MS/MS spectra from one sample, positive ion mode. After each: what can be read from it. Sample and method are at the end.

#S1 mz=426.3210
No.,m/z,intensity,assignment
1,426.321,100,precursor
2,101.060,64,C5H9O2+
3,137.096,17,C9H13O+
4,184.073,17,C9H12O4+•
5,109.102,12,C8H13+
6,95.086,12,C7H11+
7,183.138,10,C11H19O2+
8,366.300,10,
9,408.311,10,C24H42NO4+
10,107.086,10,C8H11+
11,81.070,9,C6H9+
12,348.289,9,
13,121.101,9,
14,88.040,8,C3H6NO2+
15,93.071,6,C7H9+
16,85.065,6,C5H9O+
17,119.086,6,C9H11+
18,170.117,6,C9H16NO2+
19,391.170,6,
20,409.183,5,
21,105.070,5,C8H9+
22,123.081,4,
Best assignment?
Ion formula C24H44NO5+; adduct and structure open. RT = 473 s

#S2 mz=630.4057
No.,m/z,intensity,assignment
1,243.159,100,C13H23O4+
2,156.102,30,C8H14NO2+
3,89.060,19,C4H9O2+
4,287.186,11,C15H27O5+
5,133.086,10,C6H13O3+
6,157.106,9,
7,331.212,9,C17H31O6+
8,135.117,7,C10H15+
9,375.237,5,
10,595.373,3,
11,153.127,3,
12,97.065,3,
13,612.370,3,
14,107.086,3,
15,225.148,3,
16,109.102,3,
17,93.070,3,
18,95.086,2,
19,199.133,2,
20,119.086,2,
21,95.049,2,
22,177.112,2,
Which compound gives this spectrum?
Ion formula C29H60NO13+; adduct and structure open. RT = 473 s

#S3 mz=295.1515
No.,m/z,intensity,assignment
1,295.152,100,precursor
2,123.081,13,
3,277.180,11,
4,95.086,6,C7H11+
5,133.101,6,C10H13+
6,119.086,6,C9H11+
7,121.101,6,
8,109.101,6,C8H13+
9,107.086,5,C8H11+
10,93.070,5,C7H9+
11,159.117,5,C12H15+
12,235.169,4,
13,109.065,4,C7H9O+
14,151.075,4,C9H11O2+
15,81.071,4,C6H9+
16,231.138,4,
17,105.070,4,C8H9+
18,189.127,4,C13H17O+
19,217.122,4,C14H17O2+
20,97.065,4,C6H9O+
21,259.169,4,
22,235.132,4,C12H20NaO3+
Best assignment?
Ion formula C14H24NaO5+; adduct and structure open. Another ion of the same compound would help confirm this. RT = 477 s

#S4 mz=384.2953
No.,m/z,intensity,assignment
1,89.060,100,C4H9O2+
2,133.086,47,C6H13O3+
3,85.102,36,C6H13+
4,367.269,26,C18H39O7+
5,173.154,15,C10H21O2+
6,349.200,13,
7,177.112,12,C8H17O4+
8,115.076,11,C6H11O2+
9,331.190,10,
10,283.175,9,C12H27O7+
11,87.045,8,C4H7O2+
12,349.163,8,
13,321.169,8,
14,303.195,8,
15,173.132,7,C13H17+
16,171.116,7,
17,123.081,7,
18,367.169,6,
19,343.152,6,
20,367.212,6,
21,217.180,6,
22,163.075,5,C10H11O2+
Which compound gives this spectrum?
C18H42NO7+; most likely C18H38O7 as [M+NH4]+. No structure assigned. Class: Organooxygen compounds. RT = 479 s

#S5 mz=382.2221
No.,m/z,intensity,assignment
1,347.185,100,C20H27O5+
2,89.060,75,C4H9O2+
3,347.278,62,
4,365.196,54,C20H29O6+
5,99.081,48,C6H11O+
6,85.065,43,C5H9O+
7,195.123,38,C8H19O5+
8,133.086,37,C6H13O3+
9,97.102,29,C7H13+
10,301.179,27,
11,273.185,21,
12,319.190,21,
13,291.195,18,
14,83.086,17,C6H11+
15,113.096,13,C7H13O+
16,115.076,10,C6H11O2+
17,147.117,10,C11H15+
18,177.112,10,C8H17O4+
19,329.174,9,
20,81.071,9,C6H9+
21,283.169,9,
22,139.075,9,C8H11O2+
Identity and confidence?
C20H32NO6+; most likely C20H28O6 as [M+NH4]+. No structure assigned. RT = 481 s

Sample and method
Source given for the study: environmental samples
MS platform: Q Exactive
Time: 20 h
Setting: coastal seawater pier
Dose: 100 ng
Storage ph: 2
Material: seawater extracted on PPL resin
Treatment: xenobiotic mix spike
Study: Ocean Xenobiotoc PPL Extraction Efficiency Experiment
